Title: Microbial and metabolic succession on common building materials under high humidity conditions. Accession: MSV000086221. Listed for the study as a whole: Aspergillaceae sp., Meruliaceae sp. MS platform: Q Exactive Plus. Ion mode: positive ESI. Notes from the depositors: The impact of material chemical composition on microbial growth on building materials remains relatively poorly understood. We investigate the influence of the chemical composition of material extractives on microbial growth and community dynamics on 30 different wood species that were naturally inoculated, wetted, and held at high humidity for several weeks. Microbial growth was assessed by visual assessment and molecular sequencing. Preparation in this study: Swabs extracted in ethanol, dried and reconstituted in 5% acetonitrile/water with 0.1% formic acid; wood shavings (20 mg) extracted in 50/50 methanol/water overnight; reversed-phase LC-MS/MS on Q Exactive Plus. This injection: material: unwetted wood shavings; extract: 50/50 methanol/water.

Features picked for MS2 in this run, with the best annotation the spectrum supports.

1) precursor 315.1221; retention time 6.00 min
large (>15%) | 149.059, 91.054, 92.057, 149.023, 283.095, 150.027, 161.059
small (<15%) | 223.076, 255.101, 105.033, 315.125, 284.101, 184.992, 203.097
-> C18H19O5+; most likely C18H18O5 as [M+H]+. No structure assigned. Estimated probability 0.92.
Peaks:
- m/z 91.054 C7H7+
- m/z 105.033 C7H5O+
- m/z 149.023 C8H5O3+
- m/z 149.059 C9H9O2+
- m/z 161.059 C10H9O2+
- m/z 223.076 C15H11O2+
- m/z 255.101 C16H15O3+
- m/z 283.095 C17H15O4+
- m/z 315.125 C18H19O5+ (precursor)

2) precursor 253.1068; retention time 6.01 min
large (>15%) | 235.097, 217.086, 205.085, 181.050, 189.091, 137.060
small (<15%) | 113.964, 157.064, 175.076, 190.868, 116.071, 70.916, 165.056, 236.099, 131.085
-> C13H17O5+; most likely C13H16O5 as [M+H]+. No structure assigned. Estimated probability 0.96.
Peaks:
- m/z 131.085 C10H11+
- m/z 137.060 C8H9O2+
- m/z 157.064 C11H9O+
- m/z 175.076 C11H11O2+
- m/z 181.050 C9H9O4+
- m/z 189.091 C12H13O2+
- m/z 205.085 C12H13O3+
- m/z 217.086 C13H13O3+
- m/z 235.097 C13H15O4+

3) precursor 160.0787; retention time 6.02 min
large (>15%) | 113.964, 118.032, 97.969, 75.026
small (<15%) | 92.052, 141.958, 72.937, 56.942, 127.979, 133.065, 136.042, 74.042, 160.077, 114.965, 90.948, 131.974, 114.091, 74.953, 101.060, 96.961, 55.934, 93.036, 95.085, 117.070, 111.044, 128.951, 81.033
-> Not annotated.

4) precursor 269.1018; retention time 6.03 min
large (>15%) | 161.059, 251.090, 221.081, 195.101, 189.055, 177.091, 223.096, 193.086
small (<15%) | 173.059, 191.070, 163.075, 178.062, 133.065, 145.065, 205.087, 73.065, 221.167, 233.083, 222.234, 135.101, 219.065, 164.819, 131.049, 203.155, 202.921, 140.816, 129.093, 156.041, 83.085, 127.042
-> C13H17O6+; most likely C13H16O6 as [M+H]+. No structure assigned. Estimated probability 0.93.
Peaks:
- m/z 73.065 C4H9O+
- m/z 83.085 C6H11+
- m/z 131.049 C9H7O+
- m/z 133.065 C9H9O+
- m/z 145.065 C10H9O+
- m/z 161.059 C10H9O2+
- m/z 163.075 C10H11O2+
- m/z 173.059 C11H9O2+
- m/z 177.091 C11H13O2+
- m/z 178.062 C10H10O3+•
- m/z 189.055 C11H9O3+
- m/z 191.070 C11H11O3+
- m/z 193.086 C11H13O3+
- m/z 195.101 C11H15O3+
- m/z 219.065 C12H11O4+
- m/z 221.081 C12H13O4+
- m/z 223.096 C12H15O4+

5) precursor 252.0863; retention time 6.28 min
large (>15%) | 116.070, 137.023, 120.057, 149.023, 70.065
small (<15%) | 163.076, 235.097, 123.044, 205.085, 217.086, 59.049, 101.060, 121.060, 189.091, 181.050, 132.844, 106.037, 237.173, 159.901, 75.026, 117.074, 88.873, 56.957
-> C12H14NO5+; most likely C12H13NO5 as [M+H]+. No structure assigned. Estimated probability 0.98.
Peaks:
- m/z 70.065 C4H8N+
- m/z 116.070 C5H10NO2+
- m/z 120.057 C8H8O+•
- m/z 123.044 C7H7O2+
- m/z 137.023 C7H5O3+
- m/z 149.023 C8H5O3+
- m/z 163.076 C10H11O2+
Chance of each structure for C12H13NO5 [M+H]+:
- 1-(2,4-dihydroxybenzoyl)pyrrolidine-2-carboxylic acid, O=C(O)C1CCCN1C(=O)c1ccc(O)cc1O: 12%
- something else: 88%

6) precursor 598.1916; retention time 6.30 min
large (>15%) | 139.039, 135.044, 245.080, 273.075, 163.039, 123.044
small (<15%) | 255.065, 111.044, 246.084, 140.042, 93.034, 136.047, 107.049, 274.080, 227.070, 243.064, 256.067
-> C30H32NO12+; most likely C30H28O12 as [M+NH4]+. No structure assigned. Estimated probability 0.95.
Peaks:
- m/z 111.044 C6H7O2+
- m/z 123.044 C7H7O2+
- m/z 135.044 C8H7O2+
- m/z 139.039 C7H7O3+
- m/z 163.039 C9H7O3+
- m/z 245.080 C14H13O4+
- m/z 255.065 C15H11O4+
- m/z 273.075 C15H13O5+

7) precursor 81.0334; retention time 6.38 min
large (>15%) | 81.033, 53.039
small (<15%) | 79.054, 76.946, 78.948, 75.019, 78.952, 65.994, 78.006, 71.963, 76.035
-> Ion formula C5H5O+; adduct and structure open. Possibly formed in the source. Estimated probability 0.94.
Peaks:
- m/z 53.039 C4H5+
- m/z 81.033 C5H5O+ (precursor)

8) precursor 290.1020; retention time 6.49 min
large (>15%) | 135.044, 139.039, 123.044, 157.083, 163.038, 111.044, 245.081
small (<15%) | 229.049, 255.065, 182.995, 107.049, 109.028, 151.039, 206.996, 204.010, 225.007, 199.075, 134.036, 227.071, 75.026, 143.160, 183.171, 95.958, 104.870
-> Ion formula C15H16NO5+; adduct and structure open. Estimated probability 1.00.
Peaks:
- m/z 107.049 C7H7O+
- m/z 109.028 C6H5O2+
- m/z 111.044 C6H7O2+
- m/z 123.044 C7H7O2+
- m/z 135.044 C8H7O2+
- m/z 139.039 C7H7O3+
- m/z 151.039 C8H7O3+
- m/z 163.038 C9H7O3+
- m/z 199.075 C13H11O2+
- m/z 227.071 C14H11O3+
- m/z 229.049 C13H9O4+
- m/z 245.081 C14H13O4+
- m/z 255.065 C15H11O4+

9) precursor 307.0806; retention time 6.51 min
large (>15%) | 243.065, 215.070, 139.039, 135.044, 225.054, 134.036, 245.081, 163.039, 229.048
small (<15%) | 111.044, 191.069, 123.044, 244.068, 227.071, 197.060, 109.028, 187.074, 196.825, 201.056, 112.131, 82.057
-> C15H15O7+; most likely C15H14O7 as [M+H]+. No structure assigned. Estimated probability 0.73.
Peaks:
- m/z 109.028 C6H5O2+
- m/z 111.044 C6H7O2+
- m/z 123.044 C7H7O2+
- m/z 134.036 C8H6O2+•
- m/z 135.044 C8H7O2+
- m/z 139.039 C7H7O3+
- m/z 163.039 C9H7O3+
- m/z 187.074 C12H11O2+
- m/z 191.069 C11H11O3+
- m/z 197.060 C13H9O2+
- m/z 215.070 C13H11O3+
- m/z 225.054 C14H9O3+
- m/z 229.048 C13H9O4+
- m/z 243.065 C14H11O4+
- m/z 245.081 C14H13O4+

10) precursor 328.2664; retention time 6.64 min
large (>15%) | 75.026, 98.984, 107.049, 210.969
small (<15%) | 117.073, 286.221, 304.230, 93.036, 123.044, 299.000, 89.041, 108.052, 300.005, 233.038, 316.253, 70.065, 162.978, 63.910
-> Unassigned.

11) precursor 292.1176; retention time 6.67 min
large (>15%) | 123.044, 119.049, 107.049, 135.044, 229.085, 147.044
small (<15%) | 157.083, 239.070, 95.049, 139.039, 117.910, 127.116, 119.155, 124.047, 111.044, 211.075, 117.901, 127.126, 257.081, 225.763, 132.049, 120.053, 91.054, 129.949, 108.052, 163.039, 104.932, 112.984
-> C15H18NO5+; most likely C15H14O5 as [M+NH4]+. No structure assigned. Estimated probability 0.98.
Peaks:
- m/z 95.049 C6H7O+
- m/z 107.049 C7H7O+
- m/z 119.049 C8H7O+
- m/z 123.044 C7H7O2+
- m/z 135.044 C8H7O2+
- m/z 139.039 C7H7O3+
- m/z 147.044 C9H7O2+
- m/z 229.085 C14H13O3+
- m/z 239.070 C15H11O3+

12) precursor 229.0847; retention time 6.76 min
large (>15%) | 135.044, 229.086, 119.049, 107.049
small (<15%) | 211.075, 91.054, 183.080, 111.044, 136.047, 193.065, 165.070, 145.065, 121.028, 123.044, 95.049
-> Ion formula C14H13O3+; adduct and structure open. Likely class: Stilbenes. Estimated probability 1.00.
Peaks:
- m/z 91.054 C7H7+
- m/z 107.049 C7H7O+
- m/z 111.044 C6H7O2+
- m/z 119.049 C8H7O+
- m/z 135.044 C8H7O2+
- m/z 183.080 C13H11O+
- m/z 211.075 C14H11O2+
- m/z 229.086 C14H13O3+ (precursor)

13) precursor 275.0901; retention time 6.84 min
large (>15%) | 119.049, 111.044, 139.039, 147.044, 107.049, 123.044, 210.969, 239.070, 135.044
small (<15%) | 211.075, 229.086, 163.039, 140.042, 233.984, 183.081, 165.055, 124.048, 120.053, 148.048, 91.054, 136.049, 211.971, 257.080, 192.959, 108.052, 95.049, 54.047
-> C15H15O5+; most likely C15H14O5 as [M+H]+. No structure assigned. Estimated probability 0.90.
Peaks:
- m/z 107.049 C7H7O+
- m/z 111.044 C6H7O2+
- m/z 119.049 C8H7O+
- m/z 123.044 C7H7O2+
- m/z 135.044 C8H7O2+
- m/z 139.039 C7H7O3+
- m/z 147.044 C9H7O2+
- m/z 163.039 C9H7O3+
- m/z 165.055 C9H9O3+
- m/z 183.081 C13H11O+
- m/z 211.075 C14H11O2+
- m/z 229.086 C14H13O3+
- m/z 239.070 C15H11O3+

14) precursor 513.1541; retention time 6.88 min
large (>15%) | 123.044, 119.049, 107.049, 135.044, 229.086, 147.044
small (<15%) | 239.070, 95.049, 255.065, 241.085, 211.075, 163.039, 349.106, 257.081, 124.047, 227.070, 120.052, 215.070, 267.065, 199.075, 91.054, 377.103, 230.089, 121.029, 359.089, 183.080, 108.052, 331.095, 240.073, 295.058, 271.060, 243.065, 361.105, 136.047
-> C30H25O8+; most likely C30H24O8 as [M+H]+. No structure assigned. Estimated probability 0.95.
Peaks:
- m/z 95.049 C6H7O+
- m/z 107.049 C7H7O+
- m/z 119.049 C8H7O+
- m/z 123.044 C7H7O2+
- m/z 135.044 C8H7O2+
- m/z 147.044 C9H7O2+
- m/z 211.075 C14H11O2+
- m/z 229.086 C14H13O3+
- m/z 239.070 C15H11O3+
- m/z 241.085 C15H13O3+
- m/z 255.065 C15H11O4+

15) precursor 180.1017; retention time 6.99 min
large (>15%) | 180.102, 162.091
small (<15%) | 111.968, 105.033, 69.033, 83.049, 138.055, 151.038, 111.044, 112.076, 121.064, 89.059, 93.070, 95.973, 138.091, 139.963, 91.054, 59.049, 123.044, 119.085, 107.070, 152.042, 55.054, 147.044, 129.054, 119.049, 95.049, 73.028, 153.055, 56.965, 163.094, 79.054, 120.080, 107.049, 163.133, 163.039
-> C10H14NO2+; most likely C10H13NO2 as [M+H]+. No structure assigned. Estimated probability 0.89.
Peaks:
- m/z 55.054 C4H7+
- m/z 59.049 C3H7O+
- m/z 69.033 C4H5O+
- m/z 73.028 C3H5O2+
- m/z 83.049 C5H7O+
- m/z 91.054 C7H7+
- m/z 93.070 C7H9+
- m/z 95.049 C6H7O+
- m/z 105.033 C7H5O+
- m/z 111.044 C6H7O2+
- m/z 112.076 C6H10NO+
- m/z 119.049 C8H7O+
- m/z 119.085 C9H11+
- m/z 121.064 C8H9O+
- m/z 123.044 C7H7O2+
- m/z 138.055 C7H8NO2+
- m/z 138.091 C8H12NO+
- m/z 162.091 C10H12NO+
- m/z 180.102 C10H14NO2+ (precursor)

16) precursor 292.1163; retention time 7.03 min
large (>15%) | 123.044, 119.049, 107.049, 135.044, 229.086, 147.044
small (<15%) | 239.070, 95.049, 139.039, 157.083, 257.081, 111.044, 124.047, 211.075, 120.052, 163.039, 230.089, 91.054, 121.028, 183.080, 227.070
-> C15H18NO5+; most likely C15H14O5 as [M+NH4]+. No structure assigned. Estimated probability 0.99.
Peaks:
- m/z 95.049 C6H7O+
- m/z 107.049 C7H7O+
- m/z 111.044 C6H7O2+
- m/z 119.049 C8H7O+
- m/z 123.044 C7H7O2+
- m/z 135.044 C8H7O2+
- m/z 139.039 C7H7O3+
- m/z 147.044 C9H7O2+
- m/z 211.075 C14H11O2+
- m/z 229.086 C14H13O3+
- m/z 239.070 C15H11O3+
- m/z 257.081 C15H13O4+

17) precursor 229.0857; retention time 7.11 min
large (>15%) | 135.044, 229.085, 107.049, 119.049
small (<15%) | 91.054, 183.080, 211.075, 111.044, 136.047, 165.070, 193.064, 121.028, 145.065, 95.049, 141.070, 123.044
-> Ion formula C14H13O3+; adduct and structure open. Likely class: Stilbenes. Estimated probability 1.00.
Peaks:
- m/z 91.054 C7H7+
- m/z 107.049 C7H7O+
- m/z 111.044 C6H7O2+
- m/z 119.049 C8H7O+
- m/z 135.044 C8H7O2+
- m/z 183.080 C13H11O+
- m/z 211.075 C14H11O2+
- m/z 229.085 C14H13O3+ (precursor)

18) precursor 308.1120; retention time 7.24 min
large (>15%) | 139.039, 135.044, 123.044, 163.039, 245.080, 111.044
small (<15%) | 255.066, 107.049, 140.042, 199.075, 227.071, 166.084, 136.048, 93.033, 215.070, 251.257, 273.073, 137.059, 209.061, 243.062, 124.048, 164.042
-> C15H18NO6+; most likely C15H14O6 as [M+NH4]+. No structure assigned. Estimated probability 0.99.
Peaks:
- m/z 107.049 C7H7O+
- m/z 111.044 C6H7O2+
- m/z 123.044 C7H7O2+
- m/z 135.044 C8H7O2+
- m/z 139.039 C7H7O3+
- m/z 163.039 C9H7O3+
- m/z 199.075 C13H11O2+
- m/z 245.080 C14H13O4+
- m/z 255.066 C15H11O4+
Chance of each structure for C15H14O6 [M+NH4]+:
- O=C(O)C(Cc1ccc(O)c(O)c1)c1ccc(O)c(O)c1 (in silico): 12%
- 3,4,2',4',alpha-Pentahydroxydihydrochalcone, O=C(c1ccc(O)cc1O)C(O)Cc1ccc(O)c(O)c1: 3%
- 2-(3,4-dihydroxyphenyl)-3,4-dihydro-2H-chromene-3,4,8-triol, Oc1ccc(C2Oc3c(O)cccc3C(O)C2O)cc1O: 3%
- something else: 82%
